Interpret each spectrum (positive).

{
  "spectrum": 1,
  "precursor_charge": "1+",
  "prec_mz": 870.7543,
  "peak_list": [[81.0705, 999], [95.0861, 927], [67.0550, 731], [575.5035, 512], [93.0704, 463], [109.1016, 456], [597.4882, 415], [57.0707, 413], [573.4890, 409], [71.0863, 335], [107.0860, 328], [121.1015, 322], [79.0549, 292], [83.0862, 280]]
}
Level 3: TG 52:5 | C55H96O6 | [M+NH4]+. Only the total of carbons and double bonds is known. Retention time: 485 s.
Peak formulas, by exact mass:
  597.4882: C39H65O4+
  575.5035: C37H67O4+
  573.4890: C37H65O4+
  121.1015: C9H13+
  109.1016: C8H13+
  107.0860: C8H11+
  95.0861: C7H11+
  93.0704: C7H9+
  83.0862: C6H11+
  81.0705: C6H9+
  79.0549: C6H7+
  71.0863: C5H11+
  67.0550: C5H7+
  57.0707: C4H9+

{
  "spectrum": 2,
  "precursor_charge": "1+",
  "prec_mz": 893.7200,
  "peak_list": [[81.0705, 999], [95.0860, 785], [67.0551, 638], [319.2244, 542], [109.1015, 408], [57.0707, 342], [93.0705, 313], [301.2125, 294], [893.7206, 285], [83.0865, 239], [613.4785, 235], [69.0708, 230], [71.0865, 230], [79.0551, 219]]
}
Tentative composition C55H98NaO7+. Retention time: 491 s.
Peak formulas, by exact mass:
  893.7206: precursor
  319.2244: C18H32NaO3+
  109.1015: C8H13+
  95.0860: C7H11+
  93.0705: C7H9+
  83.0865: C6H11+
  81.0705: C6H9+
  79.0551: C6H7+
  71.0865: C5H11+
  69.0708: C5H9+
  67.0551: C5H7+
  57.0707: C4H9+

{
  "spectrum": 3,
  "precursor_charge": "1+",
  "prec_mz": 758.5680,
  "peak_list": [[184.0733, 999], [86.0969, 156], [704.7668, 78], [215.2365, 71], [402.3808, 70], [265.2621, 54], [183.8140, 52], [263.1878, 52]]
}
Lipid: PC 34:2 (C42H80NO8P, [M+H]+). Retention time: 491 s.
Peak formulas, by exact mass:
  215.2365: C14H31O+
  184.0733: C5H15NO4P+
  86.0969: C5H12N+

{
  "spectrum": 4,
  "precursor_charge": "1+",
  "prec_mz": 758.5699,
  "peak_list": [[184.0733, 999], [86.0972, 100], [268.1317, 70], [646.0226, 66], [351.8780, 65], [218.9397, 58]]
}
Level 3: PC 34:2 | C42H80NO8P | [M+H]+. Retention time: 522 s.
Peak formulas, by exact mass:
  268.1317: C10H23NO5P+
  184.0733: C5H15NO4P+
  86.0972: C5H12N+

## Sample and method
Source given for the study: Homo sapiens
Acquired on: Q Exactive
Sample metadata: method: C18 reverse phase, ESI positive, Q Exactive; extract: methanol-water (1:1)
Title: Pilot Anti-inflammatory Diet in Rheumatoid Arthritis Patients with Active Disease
